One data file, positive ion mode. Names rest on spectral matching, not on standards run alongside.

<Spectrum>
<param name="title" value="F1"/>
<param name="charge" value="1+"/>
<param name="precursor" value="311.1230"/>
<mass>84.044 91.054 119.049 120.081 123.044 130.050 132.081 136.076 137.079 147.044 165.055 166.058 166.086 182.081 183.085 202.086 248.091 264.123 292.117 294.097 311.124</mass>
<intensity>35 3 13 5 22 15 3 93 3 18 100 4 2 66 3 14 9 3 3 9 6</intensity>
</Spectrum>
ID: C14H18N2O6, seen as [M+H]+. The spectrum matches Glutamyltyrosine, c1(CC(N=C(O)CCC(N)C(=O)O)C(=O)O)ccc(O)cc1 (MSI level 2). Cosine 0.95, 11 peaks. tR 0.5 min.
Peak formulas, by exact mass: 84.044 C4H6NO+ | 119.049 C8H7O+ | 123.044 C7H7O2+ | 130.050 C5H8NO3+ | 136.076 C8H10NO+ tyrosine immonium | 147.044 C9H7O2+ | 165.055 C9H9O3+ | 182.081 C9H12NO3+ | 202.086 C12H12NO2+ | 248.091 C13H14NO4+ (loss of CH5NO2) | 294.097 C14H16NO6+ (loss of NH3) | 311.124 C14H19N2O6+ (precursor)

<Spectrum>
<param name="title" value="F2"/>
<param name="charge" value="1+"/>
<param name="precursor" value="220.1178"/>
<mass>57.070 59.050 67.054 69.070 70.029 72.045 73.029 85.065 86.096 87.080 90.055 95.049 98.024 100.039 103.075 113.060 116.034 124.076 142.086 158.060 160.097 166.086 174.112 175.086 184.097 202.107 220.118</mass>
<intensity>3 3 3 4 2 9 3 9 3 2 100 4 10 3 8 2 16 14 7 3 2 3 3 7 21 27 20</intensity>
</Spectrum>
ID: [M+H]+ of pantothenic acid (C9H17NO5); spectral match. C(=O)(NCCC(=O)O)C(O)C(C)(C)CO Regioisomers cannot be ruled out by MS2. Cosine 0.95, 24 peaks. tR 0.5 min.
Peak formulas, by exact mass: 57.070 C4H9+ | 59.050 C3H7O+ | 67.054 C5H7+ | 69.070 C5H9+ | 70.029 C3H4NO+ | 72.045 C3H6NO+ | 73.029 C3H5O2+ | 85.065 C5H9O+ | 86.096 C5H12N+ | 87.080 C5H11O+ | 90.055 C3H8NO2+ | 95.049 C6H7O+ | 98.024 C4H4NO2+ | 100.039 C4H6NO2+ | 103.075 C5H11O2+ | 113.060 C6H9O2+ | 116.034 C4H6NO3+ | 124.076 C7H10NO+ (loss of C2H8O4) | 142.086 C7H12NO2+ (loss of C2H6O3) | 160.097 C7H14NO3+ (loss of C2H4O2) | 166.086 C9H12NO2+ (loss of 3 H2O) | 174.112 C8H16NO3+ (loss of CH2O2) | 184.097 C9H14NO3+ (loss of 2 H2O) | 202.107 C9H16NO4+ (loss of H2O) | 220.118 C9H18NO5+ (precursor)

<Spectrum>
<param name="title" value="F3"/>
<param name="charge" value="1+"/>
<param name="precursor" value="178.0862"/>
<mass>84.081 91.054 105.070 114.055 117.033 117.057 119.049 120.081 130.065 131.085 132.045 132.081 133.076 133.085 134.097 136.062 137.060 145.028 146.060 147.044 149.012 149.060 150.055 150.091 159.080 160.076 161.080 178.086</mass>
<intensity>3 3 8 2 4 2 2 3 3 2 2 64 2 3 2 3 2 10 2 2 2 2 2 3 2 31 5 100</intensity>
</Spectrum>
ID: The ion is C10H12NO2+. (p = 1.00). tR 0.5 min.
Peak formulas, by exact mass: 91.054 C7H7+ (loss of C3H5NO2) | 105.070 C8H9+ (loss of C2H3NO2) | 117.033 C8H5O+ (loss of C2H7NO) | 120.081 C8H10N+ (loss of C2H2O2) | 130.065 C9H8N+ (loss of CH4O2) | 132.081 C9H10N+ (loss of CH2O2) | 150.091 C9H12NO+ (loss of CO) | 160.076 C10H10NO+ (loss of H2O) | 178.086 C10H12NO2+ (precursor)

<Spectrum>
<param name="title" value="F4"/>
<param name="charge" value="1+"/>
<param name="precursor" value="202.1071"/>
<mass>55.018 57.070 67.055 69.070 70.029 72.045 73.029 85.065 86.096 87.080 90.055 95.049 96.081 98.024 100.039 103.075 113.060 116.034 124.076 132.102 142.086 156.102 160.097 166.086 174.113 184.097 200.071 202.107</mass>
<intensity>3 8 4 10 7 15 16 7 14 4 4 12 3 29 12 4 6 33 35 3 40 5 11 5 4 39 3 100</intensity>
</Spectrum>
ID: The ion is C9H16NO4+. (p = 1.00). tR 0.5 min.
Peak formulas, by exact mass: 55.018 C3H3O+ | 57.070 C4H9+ | 67.055 C5H7+ | 69.070 C5H9+ | 70.029 C3H4NO+ | 72.045 C3H6NO+ | 73.029 C3H5O2+ | 85.065 C5H9O+ | 86.096 C5H12N+ | 87.080 C5H11O+ | 90.055 C3H8NO2+ | 95.049 C6H7O+ | 96.081 C6H10N+ | 98.024 C4H4NO2+ | 100.039 C4H6NO2+ | 103.075 C5H11O2+ (loss of C4H5NO2) | 113.060 C6H9O2+ (loss of C3H7NO2) | 116.034 C4H6NO3+ (loss of C5H10O) | 124.076 C7H10NO+ (loss of C2H6O3) | 132.102 C6H14NO2+ (loss of C3H2O2) | 142.086 C7H12NO2+ (loss of C2H4O2) | 156.102 C8H14NO2+ (loss of CH2O2) | 160.097 C7H14NO3+ (loss of C2H2O) | 166.086 C9H12NO2+ (loss of 2 H2O) | 174.113 C8H16NO3+ (loss of CO) | 184.097 C9H14NO3+ (loss of H2O) | 202.107 C9H16NO4+ (precursor)

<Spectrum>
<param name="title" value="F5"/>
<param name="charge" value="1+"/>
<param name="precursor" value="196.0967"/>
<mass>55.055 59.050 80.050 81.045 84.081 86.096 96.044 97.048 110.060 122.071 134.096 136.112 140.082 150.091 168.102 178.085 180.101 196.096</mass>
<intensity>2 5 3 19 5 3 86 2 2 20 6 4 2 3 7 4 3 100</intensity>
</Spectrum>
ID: The ion is C10H14NO3+. (p = 1.00). tR 0.5 min.
Peak formulas, by exact mass: 59.050 C3H7O+ | 84.081 C5H10N+ | 96.044 C5H6NO+ | 134.096 C9H12N+ (loss of CH2O3) | 168.102 C9H14NO2+ (loss of CO) | 178.085 C10H12NO2+ (loss of H2O) | 196.096 C10H14NO3+ (precursor)

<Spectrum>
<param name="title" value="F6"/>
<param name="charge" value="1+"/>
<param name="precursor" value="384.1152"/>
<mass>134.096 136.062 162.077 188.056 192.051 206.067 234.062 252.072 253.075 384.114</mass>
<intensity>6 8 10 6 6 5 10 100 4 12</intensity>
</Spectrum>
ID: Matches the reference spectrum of S-N6-succinyladenosine. Formula C14H17N5O8, ion [M+H]+, structure O=C(O)CC(Nc1ncnc2c1ncn2C1OC(CO)C(O)C1O)C(=O)O. Stereochemistry is not determined. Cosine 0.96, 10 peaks. tR 0.6 min.
Peak formulas, by exact mass: 136.062 C5H6N5+ protonated adenine | 162.077 C7H8N5+ | 188.056 C8H6N5O+ | 192.051 C7H6N5O2+ | 206.067 C8H8N5O2+ | 234.062 C9H8N5O3+ | 252.072 C9H10N5O4+ | 384.114 C14H18N5O8+ (precursor)

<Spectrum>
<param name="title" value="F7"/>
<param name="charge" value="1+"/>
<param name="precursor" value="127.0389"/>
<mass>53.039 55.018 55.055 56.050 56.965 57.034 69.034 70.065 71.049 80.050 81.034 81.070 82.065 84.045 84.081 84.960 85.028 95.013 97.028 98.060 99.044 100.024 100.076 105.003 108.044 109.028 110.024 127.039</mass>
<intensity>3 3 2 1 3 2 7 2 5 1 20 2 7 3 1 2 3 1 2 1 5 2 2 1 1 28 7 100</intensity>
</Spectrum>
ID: The ion is C6H7O3+. (p = 1.00). tR 0.6 min.
Peak formulas, by exact mass: 53.039 C4H5+ (loss of C2H2O3) | 55.018 C3H3O+ (loss of C3H4O2) | 55.055 C4H7+ (loss of C2O3) | 57.034 C3H5O+ (loss of C3H2O2) | 69.034 C4H5O+ (loss of C2H2O2) | 71.049 C4H7O+ (loss of C2O2) | 81.034 C5H5O+ (loss of CH2O2) | 85.028 C4H5O2+ (loss of C2H2O) | 97.028 C5H5O2+ (loss of CH2O) | 99.044 C5H7O2+ (loss of CO) | 109.028 C6H5O2+ (loss of H2O) | 127.039 C6H7O3+ (precursor)

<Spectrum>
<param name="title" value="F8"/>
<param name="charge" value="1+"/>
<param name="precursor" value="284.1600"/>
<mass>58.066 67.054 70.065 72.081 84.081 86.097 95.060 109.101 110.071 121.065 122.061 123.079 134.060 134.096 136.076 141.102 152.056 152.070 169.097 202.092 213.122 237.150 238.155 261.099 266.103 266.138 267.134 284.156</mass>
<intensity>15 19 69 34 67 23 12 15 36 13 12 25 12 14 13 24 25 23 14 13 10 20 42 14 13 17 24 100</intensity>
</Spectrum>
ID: No annotation. tR 0.6 min.

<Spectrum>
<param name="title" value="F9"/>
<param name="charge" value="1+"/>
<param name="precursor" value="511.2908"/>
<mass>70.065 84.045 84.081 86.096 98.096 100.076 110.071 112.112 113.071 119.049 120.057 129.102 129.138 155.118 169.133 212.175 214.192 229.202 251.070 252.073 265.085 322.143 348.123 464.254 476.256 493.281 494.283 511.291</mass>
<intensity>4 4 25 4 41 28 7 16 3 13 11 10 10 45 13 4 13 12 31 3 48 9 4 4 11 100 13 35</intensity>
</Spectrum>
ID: C28H39N4O5+; most likely C28H38N4O5 as [M+H]+. No structure assigned. (p = 0.95). tR 0.6 min.
Peak formulas, by exact mass: 70.065 C4H8N+ | 84.081 C5H10N+ | 86.096 C5H12N+ | 98.096 C6H12N+ | 100.076 C5H10NO+ | 110.071 C5H8N3+ | 112.112 C7H14N+ | 119.049 C8H7O+ | 120.057 C8H8O+• | 129.102 C6H13N2O+ | 129.138 C7H17N2+ | 155.118 C8H15N2O+ | 169.133 C9H17N2O+ | 214.192 C11H24N3O+ | 229.202 C11H25N4O+ | 251.070 C16H11O3+ | 265.085 C17H13O3+ | 322.143 C20H20NO3+ | 464.254 C27H34N3O4+ (loss of CH5NO) | 476.256 C28H34N3O4+ (loss of H2O + NH3) | 493.281 C28H37N4O4+ (loss of H2O) | 511.291 C28H39N4O5+ (precursor)

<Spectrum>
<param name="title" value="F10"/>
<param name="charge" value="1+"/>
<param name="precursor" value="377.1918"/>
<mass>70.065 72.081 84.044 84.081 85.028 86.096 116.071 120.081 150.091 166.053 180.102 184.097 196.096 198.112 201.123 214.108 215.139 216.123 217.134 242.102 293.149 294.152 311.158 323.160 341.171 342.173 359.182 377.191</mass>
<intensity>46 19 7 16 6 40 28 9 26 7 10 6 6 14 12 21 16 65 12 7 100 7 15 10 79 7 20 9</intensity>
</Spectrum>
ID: C16H29N2O8+; most likely C16H28N2O8 as [M+H]+. No structure assigned. (p = 0.88). tR 0.6 min.
Possible structures for C16H28N2O8 [M+H]+ (probability): CC(C)C(NCC(=O)C(O)C(O)C(O)CO)C(=O)N1CCCC1C(=O)O (in silico) (9%) | CC(C)C(NCC1(O)OC(CO)C(O)C1O)C(=O)N1CCCC1C(=O)O (in silico) (5%) | not listed (86%)
Peak formulas, by exact mass: 70.065 C4H8N+ | 72.081 C4H10N+ | 84.044 C4H6NO+ | 84.081 C5H10N+ | 85.028 C4H5O2+ | 86.096 C5H12N+ | 116.071 C5H10NO2+ | 120.081 C8H10N+ | 150.091 C9H12NO+ | 180.102 C10H14NO2+ | 184.097 C9H14NO3+ | 196.096 C10H14NO3+ | 198.112 C10H16NO3+ | 201.123 C9H17N2O3+ | 214.108 C10H16NO4+ | 215.139 C10H19N2O3+ | 216.123 C10H18NO4+ | 217.134 C13H17N2O+ | 242.102 C11H16NO5+ | 293.149 C15H21N2O4+ (loss of CH8O4) | 323.160 C16H23N2O5+ (loss of 3 H2O) | 341.171 C16H25N2O6+ (loss of 2 H2O) | 359.182 C16H27N2O7+ (loss of H2O) | 377.191 C16H29N2O8+ (precursor)

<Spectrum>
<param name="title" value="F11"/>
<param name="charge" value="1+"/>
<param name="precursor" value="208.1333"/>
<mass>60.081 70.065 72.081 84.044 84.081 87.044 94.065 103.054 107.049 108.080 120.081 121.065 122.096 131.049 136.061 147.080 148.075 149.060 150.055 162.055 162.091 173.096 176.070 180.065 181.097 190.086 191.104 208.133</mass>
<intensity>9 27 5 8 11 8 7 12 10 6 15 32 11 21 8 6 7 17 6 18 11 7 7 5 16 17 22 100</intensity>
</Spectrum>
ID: The ion is C12H18NO2+. (p = 0.95). tR 0.6 min.
Peak formulas, by exact mass: 60.081 C3H10N+ | 70.065 C4H8N+ | 72.081 C4H10N+ | 84.044 C4H6NO+ | 84.081 C5H10N+ | 87.044 C4H7O2+ | 94.065 C6H8N+ | 103.054 C8H7+ | 107.049 C7H7O+ | 108.080 C7H10N+ | 120.081 C8H10N+ (loss of C4H8O2) | 121.065 C8H9O+ (loss of C4H9NO) | 122.096 C8H12N+ (loss of C4H6O2) | 131.049 C9H7O+ (loss of C3H11NO) | 147.080 C10H11O+ (loss of C2H7NO) | 148.075 C9H10NO+ (loss of C3H8O) | 149.060 C9H9O2+ (loss of C3H9N) | 150.055 C8H8NO2+ (loss of C4H10) | 162.091 C10H12NO+ (loss of C2H6O) | 173.096 C12H13O+ (loss of H2O + NH3) | 208.133 C12H18NO2+ (precursor)

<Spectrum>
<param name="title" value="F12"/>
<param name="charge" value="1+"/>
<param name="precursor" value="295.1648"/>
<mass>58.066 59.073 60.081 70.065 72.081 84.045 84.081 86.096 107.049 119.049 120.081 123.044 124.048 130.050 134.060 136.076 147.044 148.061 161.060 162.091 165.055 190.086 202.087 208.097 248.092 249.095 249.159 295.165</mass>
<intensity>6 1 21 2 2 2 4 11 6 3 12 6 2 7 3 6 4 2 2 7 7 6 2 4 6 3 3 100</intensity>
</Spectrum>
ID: The ion is C15H23N2O4+. (p = 0.94). tR 0.6 min.
Possible structures for C15H23N2O4 [M]+ (probability): CC(C(=O)NC(Cc1ccc(O)cc1)C(=O)O)[N+](C)(C)C (in silico) (23%) | not listed (77%)
Peak formulas, by exact mass: 58.066 C3H8N+ | 60.081 C3H10N+ | 70.065 C4H8N+ | 72.081 C4H10N+ | 84.045 C4H6NO+ | 84.081 C5H10N+ | 86.096 C5H12N+ | 107.049 C7H7O+ | 119.049 C8H7O+ | 120.081 C8H10N+ | 123.044 C7H7O2+ | 130.050 C5H8NO3+ | 134.060 C8H8NO+ | 136.076 C8H10NO+ | 147.044 C9H7O2+ | 148.061 C5H10NO4+ | 161.060 C10H9O2+ | 162.091 C10H12NO+ | 165.055 C9H9O3+ | 190.086 C11H12NO2+ | 202.087 C12H12NO2+ (loss of C3H11NO2) | 208.097 C11H14NO3+ (loss of C4H9NO) | 249.159 C14H21N2O2+ (loss of CH2O2) | 295.165 C15H23N2O4+ (precursor)

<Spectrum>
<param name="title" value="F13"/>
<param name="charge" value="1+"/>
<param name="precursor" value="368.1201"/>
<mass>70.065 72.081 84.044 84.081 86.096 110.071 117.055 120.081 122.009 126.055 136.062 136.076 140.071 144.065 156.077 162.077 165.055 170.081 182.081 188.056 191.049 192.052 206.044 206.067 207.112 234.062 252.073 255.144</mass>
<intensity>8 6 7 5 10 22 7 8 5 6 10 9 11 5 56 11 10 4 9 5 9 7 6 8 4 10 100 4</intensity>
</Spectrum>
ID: C14H18N5O7+; most likely C14H17N5O7 as [M+H]+. No structure assigned. (p = 0.99). tR 0.7 min.
Possible structures for C14H17N5O7 [M+H]+ (probability): O=C(O)CC(Nc1ncnc2c1ncn2C1CC(O)C(CO)O1)C(=O)O (in silico) (22%) | not listed (78%)
Peak formulas, by exact mass: 70.065 C4H8N+ | 72.081 C4H10N+ | 84.044 C4H6NO+ | 84.081 C5H10N+ | 86.096 C5H12N+ | 110.071 C5H8N3+ | 117.055 C5H9O3+ | 120.081 C8H10N+ | 126.055 C6H8NO2+ | 136.062 C5H6N5+ | 136.076 C8H10NO+ | 140.071 C7H10NO2+ | 144.065 C6H10NO3+ | 156.077 C6H10N3O2+ | 162.077 C7H8N5+ | 165.055 C9H9O3+ | 170.081 C8H12NO3+ | 182.081 C9H12NO3+ | 188.056 C8H6N5O+ | 192.052 C7H6N5O2+ | 206.044 C10H8NO4+ | 206.067 C8H8N5O2+ | 207.112 C11H15N2O2+ | 234.062 C9H8N5O3+ | 252.073 C9H10N5O4+

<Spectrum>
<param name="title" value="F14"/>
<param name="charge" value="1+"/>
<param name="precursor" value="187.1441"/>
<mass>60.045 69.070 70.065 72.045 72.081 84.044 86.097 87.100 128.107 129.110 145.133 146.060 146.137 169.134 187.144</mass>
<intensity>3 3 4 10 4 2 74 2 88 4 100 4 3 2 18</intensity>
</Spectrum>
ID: Neutral formula C9H18N2O2 ([M+H]+); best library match N-(5-acetamidopentyl)acetamide, SMILES CC(=O)NCCCCCNC(C)=O. Isomers are not excluded. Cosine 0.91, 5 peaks. tR 0.7 min.
Peak formulas, by exact mass: 60.045 C2H6NO+ | 69.070 C5H9+ | 72.045 C3H6NO+ | 86.097 C5H12N+ | 128.107 C7H14NO+ (loss of C2H5NO) | 145.133 C7H17N2O+ (loss of C2H2O) | 169.134 C9H17N2O+ (loss of H2O) | 187.144 C9H19N2O2+ (precursor)

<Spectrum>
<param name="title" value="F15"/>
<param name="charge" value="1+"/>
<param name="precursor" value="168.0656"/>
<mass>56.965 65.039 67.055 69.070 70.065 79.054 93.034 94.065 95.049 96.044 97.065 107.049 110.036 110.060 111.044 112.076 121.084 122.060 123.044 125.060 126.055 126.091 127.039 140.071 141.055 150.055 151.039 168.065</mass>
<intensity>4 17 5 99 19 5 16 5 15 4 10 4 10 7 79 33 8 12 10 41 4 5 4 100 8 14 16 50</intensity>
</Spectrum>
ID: The ion is C8H10NO3+. (p = 0.99). tR 0.7 min.
Peak formulas, by exact mass: 65.039 C5H5+ | 67.055 C5H7+ | 69.070 C5H9+ (loss of C3HNO3) | 70.065 C4H8N+ (loss of C4H2O3) | 79.054 C6H7+ (loss of C2H3NO3) | 93.034 C6H5O+ (loss of C2H5NO2) | 94.065 C6H8N+ (loss of C2H2O3) | 95.049 C6H7O+ (loss of C2H3NO2) | 97.065 C6H9O+ (loss of C2HNO2) | 107.049 C7H7O+ (loss of CH3NO2) | 110.060 C6H8NO+ (loss of C2H2O2) | 111.044 C6H7O2+ (loss of C2H3NO) | 112.076 C6H10NO+ (loss of C2O2) | 122.060 C7H8NO+ (loss of CH2O2) | 123.044 C7H7O2+ (loss of CH3NO) | 125.060 C7H9O2+ (loss of HNCO) | 140.071 C7H10NO2+ (loss of CO) | 141.055 C7H9O3+ (loss of HCN) | 150.055 C8H8NO2+ (loss of H2O) | 151.039 C8H7O3+ (loss of NH3) | 168.065 C8H10NO3+ (precursor)

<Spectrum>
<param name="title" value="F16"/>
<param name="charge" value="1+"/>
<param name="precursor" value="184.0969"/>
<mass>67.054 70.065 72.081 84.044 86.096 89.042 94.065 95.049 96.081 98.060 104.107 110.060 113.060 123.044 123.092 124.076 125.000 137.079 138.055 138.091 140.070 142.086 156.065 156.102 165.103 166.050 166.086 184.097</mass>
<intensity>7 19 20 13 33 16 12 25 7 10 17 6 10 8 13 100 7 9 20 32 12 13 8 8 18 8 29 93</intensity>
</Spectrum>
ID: The ion is C9H14NO3+. (p = 1.00). tR 0.7 min.
Possible structures for C9H15NO4 [M+H-H2O]+ (probability): CC(=CC(=O)NCCC(=O)O)CCO (in silico) (12%) | not listed (88%)
Peak formulas, by exact mass: 67.054 C5H7+ | 70.065 C4H8N+ | 72.081 C4H10N+ | 84.044 C4H6NO+ | 86.096 C5H12N+ (loss of C4H2O3) | 94.065 C6H8N+ (loss of C3H6O3) | 95.049 C6H7O+ (loss of C3H7NO2) | 96.081 C6H10N+ (loss of C3H4O3) | 98.060 C5H8NO+ (loss of C4H6O2) | 110.060 C6H8NO+ (loss of C3H6O2) | 113.060 C6H9O2+ (loss of C3H5NO) | 123.044 C7H7O2+ (loss of C2H7NO) | 124.076 C7H10NO+ (loss of C2H4O2) | 138.055 C7H8NO2+ (loss of C2H6O) | 138.091 C8H12NO+ (loss of CH2O2) | 140.070 C7H10NO2+ (loss of C2H4O) | 142.086 C7H12NO2+ (loss of C2H2O) | 156.065 C7H10NO3+ (loss of C2H4) | 156.102 C8H14NO2+ (loss of CO) | 166.086 C9H12NO2+ (loss of H2O) | 184.097 C9H14NO3+ (precursor)

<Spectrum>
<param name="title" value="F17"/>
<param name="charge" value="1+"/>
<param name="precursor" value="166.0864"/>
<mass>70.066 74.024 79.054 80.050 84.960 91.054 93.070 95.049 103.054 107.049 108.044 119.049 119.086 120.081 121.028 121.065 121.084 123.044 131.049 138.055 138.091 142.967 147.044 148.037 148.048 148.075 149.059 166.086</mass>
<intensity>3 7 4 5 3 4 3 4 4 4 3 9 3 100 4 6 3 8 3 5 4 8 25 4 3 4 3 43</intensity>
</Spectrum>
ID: C9H12NO2+; most likely C9H11NO2 as [M+H]+. No structure assigned. (p = 0.84). tR 0.8 min.
Possible structures for C9H11NO2 [M+H]+ (probability): Phenylalanine, NC(Cc1ccccc1)C(=O)O (18%) | 2,3,6,7-tetrahydro-1H-indole-2-carboxylic acid, O=C(O)C1CC2=C(CCC=C2)N1 (10%) | 4,5-bis(ethenyl)-2,3-dihydro-1H-pyrrole-2-carboxylic acid, C=CC1=C(C=C)NC(C(=O)O)C1 (3%) | not listed (69%)
Peak formulas, by exact mass: 74.024 C2H4NO2+ (loss of C7H8) | 80.050 C5H6N+ (loss of C4H6O2) | 91.054 C7H7+ (loss of C2H5NO2) | 95.049 C6H7O+ (loss of C3H5NO) | 119.049 C8H7O+ (loss of CH5NO) | 120.081 C8H10N+ (loss of CH2O2) | 121.028 C7H5O2+ (loss of C2H7N) | 121.065 C8H9O+ (loss of CH3NO) | 123.044 C7H7O2+ (loss of C2H5N) | 138.055 C7H8NO2+ (loss of C2H4) | 138.091 C8H12NO+ (loss of CO) | 166.086 C9H12NO2+ (precursor)

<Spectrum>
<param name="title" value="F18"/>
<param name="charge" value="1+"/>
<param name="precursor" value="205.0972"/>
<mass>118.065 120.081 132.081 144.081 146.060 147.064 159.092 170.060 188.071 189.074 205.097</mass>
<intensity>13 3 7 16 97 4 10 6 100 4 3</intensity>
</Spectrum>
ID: C11H12N2O2, seen as [M+H]+. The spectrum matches Tryptophan, NC(Cc1c[nH]c2ccccc12)C(=O)O (MSI level 2). The isomer O=C(O)CNCc1c[nH]c2ccccc12 fits about as well. tR 0.8 min.
Peak formulas, by exact mass: 118.065 C8H8N+ (loss of C3H5NO2) | 132.081 C9H10N+ (loss of C2H3NO2) | 144.081 C10H10N+ (loss of CH3NO2) | 146.060 C9H8NO+ (loss of C2H5NO) | 159.092 C10H11N2+ (loss of CH2O2) | 170.060 C11H8NO+ (loss of H2O + NH3) | 188.071 C11H10NO2+ (loss of NH3) | 205.097 C11H13N2O2+ (precursor)

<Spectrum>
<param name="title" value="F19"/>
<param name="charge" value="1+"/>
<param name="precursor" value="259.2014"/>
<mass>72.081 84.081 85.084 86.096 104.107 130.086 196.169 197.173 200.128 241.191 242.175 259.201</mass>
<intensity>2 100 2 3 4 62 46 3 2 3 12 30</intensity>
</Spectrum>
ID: C13H27N2O3+; most likely C13H26N2O3 as [M+H]+. No structure assigned. (p = 0.98). tR 0.8 min.
Peak formulas, by exact mass: 84.081 C5H10N+ | 104.107 C5H14NO+ | 130.086 C6H12NO2+ | 196.169 C12H22NO+ (loss of CH5NO2) | 242.175 C13H24NO3+ (loss of NH3) | 259.201 C13H27N2O3+ (precursor)

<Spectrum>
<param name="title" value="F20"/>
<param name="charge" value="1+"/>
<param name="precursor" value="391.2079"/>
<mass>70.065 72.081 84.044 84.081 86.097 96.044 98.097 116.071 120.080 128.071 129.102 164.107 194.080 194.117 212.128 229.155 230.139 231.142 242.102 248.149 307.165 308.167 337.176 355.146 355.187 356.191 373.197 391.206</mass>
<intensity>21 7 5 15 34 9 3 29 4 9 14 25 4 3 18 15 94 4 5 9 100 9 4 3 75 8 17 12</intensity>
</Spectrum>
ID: C17H31N2O8+; most likely C17H30N2O8 as [M+H]+. No structure assigned. (p = 0.95). tR 0.9 min.
Possible structures for C17H30N2O8 [M+H]+ (probability): CC(C)CC(NCC(=O)C(O)C(O)C(O)CO)C(=O)N1CCCC1C(=O)O (in silico) (15%) | not listed (85%)
Peak formulas, by exact mass: 70.065 C4H8N+ | 72.081 C4H10N+ | 84.044 C4H6NO+ | 84.081 C5H10N+ | 86.097 C5H12N+ | 96.044 C5H6NO+ | 116.071 C5H10NO2+ | 120.080 C8H10N+ | 128.071 C6H10NO2+ | 129.102 C6H13N2O+ | 164.107 C10H14NO+ | 194.080 C10H12NO3+ | 212.128 C11H18NO3+ | 229.155 C11H21N2O3+ | 230.139 C11H20NO4+ | 242.102 C11H16NO5+ | 248.149 C11H22NO5+ | 307.165 C16H23N2O4+ (loss of CH8O4) | 337.176 C17H25N2O5+ (loss of 3 H2O) | 355.187 C17H27N2O6+ (loss of 2 H2O) | 373.197 C17H29N2O7+ (loss of H2O) | 391.206 C17H31N2O8+ (precursor)

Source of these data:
Source given for the study: C57BL/6N
Mass spectrometer: Q Exactive
Latitude and longitude as deposited: 42.06 N, 87.67 W
Material: control food
Extract: methanol-water (1:1)
Method: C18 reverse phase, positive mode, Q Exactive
Time: surgery
Project: ONR Primary - Stool
MassIVE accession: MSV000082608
